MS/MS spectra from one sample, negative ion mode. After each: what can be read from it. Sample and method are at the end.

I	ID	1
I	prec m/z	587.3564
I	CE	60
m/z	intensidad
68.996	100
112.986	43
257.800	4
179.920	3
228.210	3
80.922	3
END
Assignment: No annotation. tR 10.6 min.

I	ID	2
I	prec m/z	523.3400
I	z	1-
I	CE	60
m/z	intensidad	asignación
455.354	100	C30H47O3- (CHNaO2 lost)
523.339	15	precursor
319.946	3
313.768	2
END
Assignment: The ion is C31H48NaO5-. This ion alone may not settle the call. tR 10.6 min.

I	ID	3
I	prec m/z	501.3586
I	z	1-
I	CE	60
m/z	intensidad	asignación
455.354	100	C30H47O3- (CH2O2 lost)
78.959	9
152.996	7
474.502	4
270.002	3
113.124	3
71.012	2
73.923	2
END
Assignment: The ion is C31H49O5-. Likely class: Prenol lipids. tR 10.6 min.

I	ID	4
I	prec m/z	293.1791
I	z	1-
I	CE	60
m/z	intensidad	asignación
96.960	100	HO4S-
293.180	30	precursor
79.957	11
68.996	4
95.952	2
END
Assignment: C14H29O4S-; most likely C14H30O4S as [M-H]-. No structure assigned. Likely class: Organic sulfuric acids and derivatives. tR 10.7 min.
Structure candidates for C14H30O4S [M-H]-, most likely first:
  Myristyl sulfate, CCCCCCCCCCCCCCOS(=O)(=O)O (30%)
  sodium-tetradecyl-sulfate, CCCCC(CC)CCC(CC(C)C)OS(=O)(=O)O (14%)
  other (56%)

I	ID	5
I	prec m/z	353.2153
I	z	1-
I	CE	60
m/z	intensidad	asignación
197.028	100	C9H9O3S-
353.216	66	precursor
78.959	24
133.066	16	C9H9O-
183.012	14	C8H7O3S-
79.958	12
198.036	9
260.892	7
96.960	6
211.044	3
253.091	2
119.050	2
END
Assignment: C20H33O3S-; most likely C20H34O3S as [M-H]-. No structure assigned. Likely class: Benzene and substituted derivatives. tR 10.8 min.

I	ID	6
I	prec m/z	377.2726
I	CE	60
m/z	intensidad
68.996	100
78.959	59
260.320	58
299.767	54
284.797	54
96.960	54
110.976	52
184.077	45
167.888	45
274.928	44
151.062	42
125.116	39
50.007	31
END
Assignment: Unknown. tR 10.9 min.

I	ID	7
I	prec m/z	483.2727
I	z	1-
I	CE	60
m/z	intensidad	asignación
255.233	100	C16H31O2-
78.959	26	O3P-
152.996	14	C3H6O5P-
END
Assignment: lysophosphatidylglycerol; LPG 16:0; C22H45O9P; [M-H]-. tR 11.0 min.

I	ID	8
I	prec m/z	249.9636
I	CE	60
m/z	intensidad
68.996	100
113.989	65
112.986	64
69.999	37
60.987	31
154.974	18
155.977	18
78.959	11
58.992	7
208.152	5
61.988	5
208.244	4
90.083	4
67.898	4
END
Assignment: Not annotated. tR 11.0 min.

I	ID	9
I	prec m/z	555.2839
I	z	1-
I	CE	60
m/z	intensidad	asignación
555.285	100	precursor
80.965	99	HO3S-
79.957	26
94.981	17	CH3O3S-
225.008	16	C6H9O7S-
71.014	10	C3H3O2-
78.986	6	CH3O2S-
164.986	6	C4H5O5S-
106.981	6	C2H3O3S-
152.986	4
134.975	3
85.029	3
299.044	3
148.992	3
END
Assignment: The ion is C25H47O11S-. Likely class: Glycerolipids. tR 11.1 min.

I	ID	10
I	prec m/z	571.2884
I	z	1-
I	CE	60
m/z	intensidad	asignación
78.959	100	O3P-
255.234	53	C16H31O2-
152.996	39	C3H6O5P-
241.012	22	C6H10O8P-
571.290	18	precursor
96.970	13	H2O4P-
315.049	10	C9H16O10P-
455.205	3
206.850	3
172.143	2
114.974	2
END
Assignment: LPI 16:0, C25H49O12P, [M-H]-; lysophosphatidylinositol by its class-specific fragments. Branching and the place of the chain on the backbone are not determined. tR 11.1 min.

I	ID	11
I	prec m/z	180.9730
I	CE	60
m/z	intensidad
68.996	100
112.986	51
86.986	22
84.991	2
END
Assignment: Not annotated. tR 11.2 min.

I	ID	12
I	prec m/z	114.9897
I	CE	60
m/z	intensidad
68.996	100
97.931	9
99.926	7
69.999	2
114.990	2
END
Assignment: Unassigned. tR 11.3 min.

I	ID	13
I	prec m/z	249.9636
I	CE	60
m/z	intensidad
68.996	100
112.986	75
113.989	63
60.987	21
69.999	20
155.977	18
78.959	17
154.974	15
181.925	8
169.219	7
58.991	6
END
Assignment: Unknown. tR 11.4 min.

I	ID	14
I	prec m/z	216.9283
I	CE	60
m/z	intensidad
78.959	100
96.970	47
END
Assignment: Unassigned. tR 11.5 min.

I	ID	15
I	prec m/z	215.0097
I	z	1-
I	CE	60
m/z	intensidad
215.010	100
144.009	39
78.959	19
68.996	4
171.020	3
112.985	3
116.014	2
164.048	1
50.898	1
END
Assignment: Unassigned. tR 11.6 min.

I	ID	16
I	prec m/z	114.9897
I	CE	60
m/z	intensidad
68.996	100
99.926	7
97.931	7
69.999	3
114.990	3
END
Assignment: No confident match or formula. tR 11.6 min.

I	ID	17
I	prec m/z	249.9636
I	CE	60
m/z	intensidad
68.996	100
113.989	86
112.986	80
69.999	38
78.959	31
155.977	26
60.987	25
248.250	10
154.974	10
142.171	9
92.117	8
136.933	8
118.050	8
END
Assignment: No annotation. tR 11.8 min.

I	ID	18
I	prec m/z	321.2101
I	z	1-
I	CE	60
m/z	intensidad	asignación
96.960	100	HO4S-
321.211	35	precursor
79.957	12
78.959	3
END
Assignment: C16H33O4S-; most likely C16H34O4S as [M-H]-. No structure assigned. Likely class: Organic sulfuric acids and derivatives. tR 11.9 min.
Structure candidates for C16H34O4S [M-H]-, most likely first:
  Hexadecyl sulfate, CCCCCCCCCCCCCCCCOS(=O)(=O)O (5%)
  2-hexyldecyl hydrogen sulfate, CCCCCCCCC(CCCCCC)COS(=O)(=O)O (5%)
  other (90%)

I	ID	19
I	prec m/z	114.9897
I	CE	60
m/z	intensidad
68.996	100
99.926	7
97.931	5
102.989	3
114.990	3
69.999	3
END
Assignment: No confident match or formula. tR 11.9 min.

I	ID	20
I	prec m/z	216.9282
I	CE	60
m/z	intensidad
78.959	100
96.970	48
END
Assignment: No annotation. tR 12.0 min.

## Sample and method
Acquired on: Thermo Q Exactive Orbitrap
Study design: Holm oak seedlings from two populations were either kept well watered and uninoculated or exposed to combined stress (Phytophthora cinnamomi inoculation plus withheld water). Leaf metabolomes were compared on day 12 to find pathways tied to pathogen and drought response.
Method: negative mode
Run type: pooled QC
This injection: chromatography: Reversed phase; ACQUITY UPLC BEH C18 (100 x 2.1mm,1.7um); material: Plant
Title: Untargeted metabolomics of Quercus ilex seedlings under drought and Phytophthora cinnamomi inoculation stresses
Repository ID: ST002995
